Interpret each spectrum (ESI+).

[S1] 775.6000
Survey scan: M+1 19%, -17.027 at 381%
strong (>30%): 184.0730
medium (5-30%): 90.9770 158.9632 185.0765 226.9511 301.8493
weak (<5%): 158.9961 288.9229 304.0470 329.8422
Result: Not annotated. It comes off at 21.4 min. Collision energy 25.

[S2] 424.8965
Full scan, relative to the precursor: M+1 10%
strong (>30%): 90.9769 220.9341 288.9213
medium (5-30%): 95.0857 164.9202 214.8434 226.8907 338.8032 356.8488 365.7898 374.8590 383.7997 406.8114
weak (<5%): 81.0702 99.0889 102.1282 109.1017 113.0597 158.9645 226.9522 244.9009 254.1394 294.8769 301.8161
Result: No annotation. It comes off at 21.9 min. Collision energy 25.

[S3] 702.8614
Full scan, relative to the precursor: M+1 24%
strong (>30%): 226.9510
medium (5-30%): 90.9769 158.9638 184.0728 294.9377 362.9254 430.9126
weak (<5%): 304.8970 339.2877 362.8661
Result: No confident match or formula. It comes off at 21.4 min. Collision energy 25.

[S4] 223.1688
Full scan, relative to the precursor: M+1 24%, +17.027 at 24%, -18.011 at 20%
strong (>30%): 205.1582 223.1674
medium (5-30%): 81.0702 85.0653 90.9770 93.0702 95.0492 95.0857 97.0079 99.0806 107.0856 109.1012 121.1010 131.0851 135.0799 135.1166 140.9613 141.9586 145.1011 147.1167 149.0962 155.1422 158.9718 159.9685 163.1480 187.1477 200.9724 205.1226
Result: No confident match or formula. It comes off at 22.7 min. Collision energy 25.

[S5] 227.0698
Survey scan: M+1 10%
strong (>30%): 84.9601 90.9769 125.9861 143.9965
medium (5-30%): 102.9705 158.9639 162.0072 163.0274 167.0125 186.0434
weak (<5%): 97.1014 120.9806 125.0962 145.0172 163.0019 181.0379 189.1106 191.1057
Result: No annotation. It comes off at 22.8 min. Collision energy 25.

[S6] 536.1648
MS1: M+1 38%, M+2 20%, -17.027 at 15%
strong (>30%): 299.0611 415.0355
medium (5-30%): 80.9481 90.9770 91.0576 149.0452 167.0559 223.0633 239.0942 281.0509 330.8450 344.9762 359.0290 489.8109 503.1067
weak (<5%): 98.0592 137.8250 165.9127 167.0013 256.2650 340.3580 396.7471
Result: No confident match or formula. It comes off at 22.4 min. Collision energy 25.

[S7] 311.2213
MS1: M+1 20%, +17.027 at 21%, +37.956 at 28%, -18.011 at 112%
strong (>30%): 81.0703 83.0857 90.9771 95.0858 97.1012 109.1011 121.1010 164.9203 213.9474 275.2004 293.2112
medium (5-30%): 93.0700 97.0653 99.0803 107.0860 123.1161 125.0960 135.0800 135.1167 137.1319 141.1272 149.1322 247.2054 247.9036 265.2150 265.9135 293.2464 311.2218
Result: Composition C18H31O4+; not identified further. Confidence 1.00. It comes off at 22.0 min. Collision energy 25.
Peaks:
81.0703 = C6H9+
83.0857 = C6H11+
93.0700 = C7H9+
95.0858 = C7H11+
97.0653 = C6H9O+
97.1012 = C7H13+
99.0803 = C6H11O+
107.0860 = C8H11+
109.1011 = C8H13+
121.1010 = C9H13+ (C9H18O4 lost)
123.1161 = C9H15+ (C9H16O4 lost)
125.0960 = C8H13O+ (C10H18O3 lost)
135.0800 = C9H11O+ (C9H20O3 lost)
135.1167 = C10H15+ (C8H16O4 lost)
137.1319 = C10H17+ (C8H14O4 lost)
141.1272 = C9H17O+ (C9H14O3 lost)
149.1322 = C11H17+ (C7H14O4 lost)
247.2054 = C17H27O+ (CH2O2 + H2O lost)
275.2004 = C18H27O2+ (2 H2O lost)
293.2112 = C18H29O3+ (H2O lost)
311.2218 = C18H31O4+ precursor

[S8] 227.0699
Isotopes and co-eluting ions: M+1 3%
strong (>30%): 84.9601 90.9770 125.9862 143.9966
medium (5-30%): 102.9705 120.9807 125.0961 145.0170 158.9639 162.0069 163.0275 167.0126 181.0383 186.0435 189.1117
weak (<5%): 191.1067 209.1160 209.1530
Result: Unassigned. It comes off at 22.5 min. Collision energy 25.

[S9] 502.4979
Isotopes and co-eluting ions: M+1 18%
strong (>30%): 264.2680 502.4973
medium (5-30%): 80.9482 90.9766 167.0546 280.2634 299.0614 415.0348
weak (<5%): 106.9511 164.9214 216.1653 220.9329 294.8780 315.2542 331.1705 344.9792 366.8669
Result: No confident match or formula. It comes off at 22.4 min. Collision energy 25.

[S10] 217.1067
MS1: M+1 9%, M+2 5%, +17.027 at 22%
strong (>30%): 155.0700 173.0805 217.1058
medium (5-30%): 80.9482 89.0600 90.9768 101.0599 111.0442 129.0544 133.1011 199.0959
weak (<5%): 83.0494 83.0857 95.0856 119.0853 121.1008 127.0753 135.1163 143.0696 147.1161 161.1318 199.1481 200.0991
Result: Composition C10H17O5+; not identified further. Confidence 0.95. It comes off at 22.9 min. Collision energy 25.
Peaks:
83.0494 = C5H7O+ (C5H10O4 lost)
89.0600 = C4H9O2+ (C6H8O3 lost)
101.0599 = C5H9O2+ (C5H8O3 lost)
111.0442 = C6H7O2+ (C4H10O3 lost)
119.0853 = C9H11+ (CH6O5 lost)
121.1008 = C9H13+ (CH4O5 lost)
129.0544 = C6H9O3+ (C4H8O2 lost)
143.0696 = C7H11O3+ (C3H6O2 lost)
155.0700 = C8H11O3+ (C2H6O2 lost)
173.0805 = C8H13O4+ (C2H4O lost)
199.0959 = C10H15O4+ (H2O lost)
217.1058 = C10H17O5+ precursor

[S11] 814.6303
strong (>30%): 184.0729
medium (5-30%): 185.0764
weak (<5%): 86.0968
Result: C46H89NO8P+; most likely C46H88NO8P as [M+H]+. No structure assigned. Class: Glycerophospholipids. Confidence 1.00. It comes off at 21.4 min. Collision energy 25.
Peaks:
86.0968 = C5H12N+
184.0729 = C5H15NO4P+

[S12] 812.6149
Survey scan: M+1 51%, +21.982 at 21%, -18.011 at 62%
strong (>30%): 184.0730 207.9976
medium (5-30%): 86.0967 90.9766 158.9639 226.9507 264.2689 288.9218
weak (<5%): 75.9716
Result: Lipid: PC 38:3 (C46H86NO8P, [M+H]+). It comes off at 21.4 min. Collision energy 25.
Peaks:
86.0967 = C5H12N+
184.0730 = C5H15NO4P+
264.2689 = C18H34N+

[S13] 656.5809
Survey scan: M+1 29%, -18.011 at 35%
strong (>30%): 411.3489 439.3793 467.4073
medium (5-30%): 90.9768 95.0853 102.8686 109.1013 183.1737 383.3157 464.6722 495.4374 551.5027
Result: [M+NH4]+ of TG 36:0, C39H74O6 (rule-based lipid annotation). It comes off at 21.7 min. Collision energy 25.
Peaks:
95.0853 = C7H11+
109.1013 = C8H13+
183.1737 = C12H23O+
383.3157 = C23H43O4+
439.3793 = C27H51O4+
551.5027 = C35H67O4+ (C4H11NO2 lost)

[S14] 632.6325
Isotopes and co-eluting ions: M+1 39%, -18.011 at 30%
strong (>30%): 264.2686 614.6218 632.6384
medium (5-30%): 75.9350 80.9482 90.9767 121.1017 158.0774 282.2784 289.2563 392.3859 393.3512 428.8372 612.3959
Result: Fragments are those of a ceramide. Mass fits Cer 18:1;O2/24:0, C42H83NO3, as [M+H-H2O]+. It comes off at 22.5 min. Collision energy 25.
Peaks:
121.1017 = C9H13+
264.2686 = C18H34N+
282.2784 = C18H36NO+
614.6218 = C42H80NO+ (H2O lost)
632.6384 = C42H82NO2+ precursor

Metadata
Organism or sample type: Homo sapiens
Mass spectrometer: ABI Sciex 6600 TripleTOF
Genotype: circLARP2 knockout
Material: Cultured cells
Strain: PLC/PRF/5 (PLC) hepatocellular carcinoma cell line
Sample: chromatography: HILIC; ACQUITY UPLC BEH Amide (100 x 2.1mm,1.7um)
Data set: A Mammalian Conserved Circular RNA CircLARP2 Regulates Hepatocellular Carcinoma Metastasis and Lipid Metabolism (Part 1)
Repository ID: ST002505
